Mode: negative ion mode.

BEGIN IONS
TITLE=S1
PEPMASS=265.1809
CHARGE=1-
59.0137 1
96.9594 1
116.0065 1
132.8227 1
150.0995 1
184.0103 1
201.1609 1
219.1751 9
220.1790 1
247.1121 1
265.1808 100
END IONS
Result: Composition C16H25O3-; not identified further. Energy setting: 27.5.
Annotated peaks: 59.0137 C2H3O2-; 219.1751 C15H23O-; 265.1808 C16H25O3- (precursor)

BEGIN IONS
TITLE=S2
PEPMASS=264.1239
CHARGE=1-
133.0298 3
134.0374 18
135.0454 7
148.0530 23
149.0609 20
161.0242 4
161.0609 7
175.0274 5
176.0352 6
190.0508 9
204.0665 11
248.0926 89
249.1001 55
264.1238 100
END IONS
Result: C14H18NO4-; most likely C14H19NO4 as [M-H]-. No structure assigned. Likely class: Cinnamic acids and derivatives. Energy setting: 27.5.
Possible structures for C14H19NO4 [M-H]- (probability): COc1cc(C=CC(=O)NCCCCO)ccc1O (in silico), p=11%; something else, p=89%
Annotated peaks: 134.0374 C8H6O2-•; 135.0454 C8H7O2-; 148.0530 C9H8O2-•; 149.0609 C9H9O2-; 161.0242 C9H5O3-; 161.0609 C10H9O2-; 176.0352 C9H6NO3-; 190.0508 C10H8NO3-; 204.0665 C11H10NO3-; 248.0926 C13H14NO4-; 249.1001 C13H15NO4-•; 264.1238 C14H18NO4- (precursor)

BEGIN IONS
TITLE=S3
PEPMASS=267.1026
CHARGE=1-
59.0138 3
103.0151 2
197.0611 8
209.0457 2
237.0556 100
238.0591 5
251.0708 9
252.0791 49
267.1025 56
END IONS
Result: C17H15O3-; most likely C17H16O3 as [M-H]-. No structure assigned. Energy setting: 27.5.
Possible structures for C17H16O3 [M-H]- (probability): 4,4'-Dimethoxychalcone, COc1ccc(C=CC(=O)c2ccc(OC)cc2)cc1, p=20%; 3,4-Dimethoxychalcone, COc1ccc(C=CC(=O)c2ccccc2)cc1OC, p=5%; something else, p=75%
Annotated peaks: 197.0611 C13H9O2-; 237.0556 C15H9O3-; 251.0708 C16H11O3-; 252.0791 C16H12O3-•; 267.1025 C17H15O3- (precursor)

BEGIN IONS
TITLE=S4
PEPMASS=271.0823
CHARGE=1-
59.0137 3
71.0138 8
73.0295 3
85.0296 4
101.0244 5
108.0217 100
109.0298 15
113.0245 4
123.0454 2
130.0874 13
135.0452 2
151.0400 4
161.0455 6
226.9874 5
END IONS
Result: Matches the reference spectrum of Arbutin. Formula C12H16O7, ion [M-H]-, structure OCC1OC(Oc2ccc(O)cc2)C(O)C(O)C1O. No standard was run, so an isomer is possible. Energy setting: 27.5.
Annotated peaks: 59.0137 C2H3O2-; 71.0138 C3H3O2-; 73.0295 C3H5O2-; 85.0296 C4H5O2-; 101.0244 C4H5O3-; 108.0217 C6H4O2-•; 109.0298 C6H5O2-; 113.0245 C5H5O3-; 123.0454 C7H7O2-; 151.0400 C8H7O3-; 161.0455 C6H9O5-

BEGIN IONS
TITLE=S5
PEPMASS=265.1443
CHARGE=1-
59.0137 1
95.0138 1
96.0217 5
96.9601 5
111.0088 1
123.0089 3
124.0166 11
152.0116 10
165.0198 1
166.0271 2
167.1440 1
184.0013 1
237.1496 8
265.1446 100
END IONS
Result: Composition C15H21O4-; not identified further. Likely class: Organooxygen compounds. Energy setting: 27.5.
Annotated peaks: 59.0137 C2H3O2-; 95.0138 C5H3O2-; 96.0217 C5H4O2-•; 111.0088 C5H3O3-; 124.0166 C6H4O3-•; 152.0116 C7H4O4-•; 165.0198 C8H5O4-; 166.0271 C8H6O4-•; 167.1440 C11H19O-; 237.1496 C14H21O3-; 265.1446 C15H21O4- (precursor)

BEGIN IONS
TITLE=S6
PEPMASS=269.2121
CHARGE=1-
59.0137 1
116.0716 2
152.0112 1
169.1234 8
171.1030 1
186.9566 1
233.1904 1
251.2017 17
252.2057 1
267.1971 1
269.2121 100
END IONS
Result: Composition C16H29O3-; not identified further. Likely class: Fatty Acyls. Energy setting: 27.5.
Annotated peaks: 169.1234 C10H17O2-; 171.1030 C9H15O3-; 251.2017 C16H27O2-; 269.2121 C16H29O3- (precursor)

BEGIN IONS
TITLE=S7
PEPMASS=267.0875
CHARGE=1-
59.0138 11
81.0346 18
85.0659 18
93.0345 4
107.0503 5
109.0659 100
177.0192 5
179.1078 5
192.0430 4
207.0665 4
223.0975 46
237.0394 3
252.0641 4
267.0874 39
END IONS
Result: C13H15O6-; most likely C13H16O6 as [M-H]-. No structure assigned. Energy setting: 27.5.
Possible structures for C13H16O6 [M-H]- (probability): CC1(CC2(C)CC(=O)OC(=O)C2)CC(=O)OC(=O)C1, p=13%; 3,5-di(butanoyl)-4,6-dihydroxypyran-2-one, CCCC(=O)c1c(O)oc(=O)c(C(=O)CCC)c1O, p=3%; something else, p=84%
Annotated peaks: 59.0138 C2H3O2-; 81.0346 C5H5O-; 85.0659 C5H9O-; 93.0345 C6H5O-; 107.0503 C7H7O-; 109.0659 C7H9O-; 177.0192 C9H5O4-; 179.1078 C11H15O2-; 223.0975 C12H15O4-; 267.0874 C13H15O6- (precursor)

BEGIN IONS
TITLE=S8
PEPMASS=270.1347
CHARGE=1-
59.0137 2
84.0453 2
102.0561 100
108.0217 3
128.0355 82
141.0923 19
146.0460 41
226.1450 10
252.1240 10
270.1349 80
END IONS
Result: C13H20NO5-; most likely C13H21NO5 as [M-H]-. No structure assigned. Likely class: Carboxylic acids and derivatives. Energy setting: 27.5.
Annotated peaks: 102.0561 C4H8NO2-; 128.0355 C5H6NO3-; 141.0923 C8H13O2-; 146.0460 C5H8NO4-; 226.1450 C12H20NO3-; 252.1240 C13H18NO4-; 270.1349 C13H20NO5- (precursor)

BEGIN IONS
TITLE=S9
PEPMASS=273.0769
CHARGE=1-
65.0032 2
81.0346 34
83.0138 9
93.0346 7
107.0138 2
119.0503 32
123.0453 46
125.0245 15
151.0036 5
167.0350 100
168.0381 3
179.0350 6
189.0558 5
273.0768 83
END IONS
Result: Neutral formula C15H14O5 ([M-H]-); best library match phloretin, SMILES O=C(CCc1ccc(O)cc1)c1c(O)cc(O)cc1O. Energy setting: 27.5.
Annotated peaks: 65.0032 C4HO-; 81.0346 C5H5O-; 83.0138 C4H3O2-; 93.0346 C6H5O-; 119.0503 C8H7O-; 123.0453 C7H7O2-; 125.0245 C6H5O3-; 167.0350 C8H7O4-; 179.0350 C9H7O4-; 189.0558 C11H9O3-; 273.0768 C15H13O5- (precursor)

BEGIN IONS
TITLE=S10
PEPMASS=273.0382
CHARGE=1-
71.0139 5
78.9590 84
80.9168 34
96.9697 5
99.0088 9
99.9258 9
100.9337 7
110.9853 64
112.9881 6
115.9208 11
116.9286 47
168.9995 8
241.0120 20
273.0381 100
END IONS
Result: C7H14O9P-; most likely C7H15O9P as [M-H]-. No structure assigned. Energy setting: 27.5.
Possible structures for C7H15O9P [M-H]- (probability): COP(=O)(O)OC1C(O)C(O)C(O)C(O)C1O, p=39%; COP(=O)(O)OC1OC(CO)C(O)C(O)C1O, p=19%; COP(=O)(O)OCC1OC(O)C(O)C(O)C1O, p=4%; something else, p=38%
Annotated peaks: 71.0139 C3H3O2-; 78.9590 O3P-; 96.9697 H2O4P-; 99.0088 C4H3O3-; 110.9853 CH4O4P-; 241.0120 C6H10O8P-; 273.0381 C7H14O9P- (precursor)

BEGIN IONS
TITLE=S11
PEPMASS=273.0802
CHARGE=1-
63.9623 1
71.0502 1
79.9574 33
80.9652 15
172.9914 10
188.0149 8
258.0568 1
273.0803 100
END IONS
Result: C12H17O5S-; most likely C12H18O5S as [M-H]-. No structure assigned. Energy setting: 27.5.
Annotated peaks: 71.0502 C4H7O-; 80.9652 HO3S-; 172.9914 C6H5O4S-; 188.0149 C7H8O4S-•; 273.0803 C12H17O5S- (precursor)

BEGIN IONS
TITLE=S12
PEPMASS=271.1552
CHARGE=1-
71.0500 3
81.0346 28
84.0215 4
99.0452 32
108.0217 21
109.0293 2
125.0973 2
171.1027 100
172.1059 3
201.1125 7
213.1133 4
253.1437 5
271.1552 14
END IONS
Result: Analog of FA 18:2;O3; mass difference -56.0626, -C4H8. Likely C14H24O5, observed as [M-H]-. Treat the relationship as a lead only. Energy setting: 27.5.
Annotated peaks: 81.0346 C5H5O-; 99.0452 C5H7O2-; 125.0973 C8H13O-; 171.1027 C9H15O3-; 201.1125 C10H17O4-; 213.1133 C11H17O4-; 271.1552 C14H23O5- (precursor)

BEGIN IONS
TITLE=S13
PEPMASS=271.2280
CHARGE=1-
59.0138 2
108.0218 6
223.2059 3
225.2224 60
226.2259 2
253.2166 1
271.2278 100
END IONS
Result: Composition C16H31O3-; not identified further. Likely class: Fatty Acyls. Energy setting: 27.5.
Annotated peaks: 225.2224 C15H29O-; 271.2278 C16H31O3- (precursor)

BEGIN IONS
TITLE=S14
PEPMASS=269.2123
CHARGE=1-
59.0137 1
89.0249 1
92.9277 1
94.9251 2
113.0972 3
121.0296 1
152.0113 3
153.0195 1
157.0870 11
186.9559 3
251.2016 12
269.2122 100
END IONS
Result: Composition C16H29O3-; not identified further. Likely class: Fatty Acyls. Energy setting: 27.5.
Annotated peaks: 59.0137 C2H3O2-; 89.0249 C3H5O3-; 113.0972 C7H13O-; 157.0870 C8H13O3-; 251.2016 C16H27O2-; 269.2122 C16H29O3- (precursor)

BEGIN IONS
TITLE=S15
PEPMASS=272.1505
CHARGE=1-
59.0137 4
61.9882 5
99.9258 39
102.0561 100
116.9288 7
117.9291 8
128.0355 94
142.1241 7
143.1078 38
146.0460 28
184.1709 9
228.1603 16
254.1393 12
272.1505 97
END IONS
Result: Composition C13H22NO5-; not identified further. Likely class: Carboxylic acids and derivatives. Energy setting: 27.5.
Annotated peaks: 59.0137 C2H3O2-; 102.0561 C4H8NO2-; 128.0355 C5H6NO3-; 142.1241 C8H16NO-; 143.1078 C8H15O2-; 146.0460 C5H8NO4-; 184.1709 C11H22NO-; 228.1603 C12H22NO3-; 254.1393 C13H20NO4-; 272.1505 C13H22NO5- (precursor)

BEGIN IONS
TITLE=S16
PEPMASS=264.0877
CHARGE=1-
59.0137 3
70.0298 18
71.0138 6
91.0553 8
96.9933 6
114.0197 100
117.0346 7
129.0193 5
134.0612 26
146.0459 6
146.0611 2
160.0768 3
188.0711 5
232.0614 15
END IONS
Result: C13H14NO5-; most likely C13H15NO5 as [M-H]-. No structure assigned. Likely class: Carboxylic acids and derivatives. Energy setting: 27.5.
Possible structures for C13H15NO5 [M-H]- (probability): 4-methoxy-4-oxo-2-[(2-phenylacetyl)amino]butanoic acid, COC(=O)CC(NC(=O)Cc1ccccc1)C(=O)O, p=26%; COC(=O)C(CC(=O)O)NC(=O)Cc1ccccc1 (in silico), p=7%; something else, p=67%
Annotated peaks: 70.0298 C3H4NO-; 71.0138 C3H3O2-; 91.0553 C7H7-; 96.9933 C4HO3-; 114.0197 C4H4NO3-; 117.0346 C8H5O-; 129.0193 C5H5O4-; 134.0612 C8H8NO-; 146.0459 C5H8NO4-; 188.0711 C11H10NO2-; 232.0614 C12H10NO4-

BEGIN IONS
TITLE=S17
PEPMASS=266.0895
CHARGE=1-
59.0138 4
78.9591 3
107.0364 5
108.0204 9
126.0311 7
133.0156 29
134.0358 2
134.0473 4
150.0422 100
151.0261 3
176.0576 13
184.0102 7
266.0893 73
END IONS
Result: C10H13N5O4, seen as [M-H]-. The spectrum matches 2'-Deoxyguanosine, Nc1nc2c(ncn2C2CC(O)C(CO)O2)c(=O)[nH]1 (MSI level 2). Stereochemistry is not determined. Energy setting: 27.5.
Annotated peaks: 59.0138 C2H3O2-; 107.0364 C4H3N4-; 108.0204 C4H2N3O-; 126.0311 C4H4N3O2-; 134.0358 C6H4N3O-; 150.0422 C5H4N5O-; 176.0576 C7H6N5O-; 266.0893 C10H12N5O4- (precursor)

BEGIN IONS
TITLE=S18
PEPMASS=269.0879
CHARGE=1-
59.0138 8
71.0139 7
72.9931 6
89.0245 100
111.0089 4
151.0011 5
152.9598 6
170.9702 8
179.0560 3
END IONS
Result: Composition C9H17O9-; not identified further. Energy setting: 27.5.
Annotated peaks: 59.0138 C2H3O2-; 71.0139 C3H3O2-; 72.9931 C2HO3-; 89.0245 C3H5O3-; 111.0089 C5H3O3-

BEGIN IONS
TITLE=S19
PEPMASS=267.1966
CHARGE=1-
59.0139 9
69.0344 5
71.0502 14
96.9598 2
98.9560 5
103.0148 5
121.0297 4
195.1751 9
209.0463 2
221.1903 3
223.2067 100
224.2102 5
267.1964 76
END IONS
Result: C16H27O3-; most likely C16H28O3 as [M-H]-. No structure assigned. Energy setting: 27.5.
Annotated peaks: 59.0139 C2H3O2-; 69.0344 C4H5O-; 71.0502 C4H7O-; 195.1751 C13H23O-; 223.2067 C15H27O-; 267.1964 C16H27O3- (precursor)

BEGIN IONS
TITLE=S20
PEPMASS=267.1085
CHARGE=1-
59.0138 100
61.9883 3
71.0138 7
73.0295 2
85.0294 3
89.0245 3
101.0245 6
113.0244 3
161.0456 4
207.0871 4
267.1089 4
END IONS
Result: Composition C10H19O8-; not identified further. Energy setting: 27.5.
Annotated peaks: 59.0138 C2H3O2-; 71.0138 C3H3O2-; 101.0245 C4H5O3-; 161.0456 C6H9O5-; 267.1089 C10H19O8- (precursor)

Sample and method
Species named by the depositors: Sagittaria trifolia
MS platform: Q Exactive
Title: Reference metabolome of Sagittaria trifolia, several tissues, redundant spectra removed
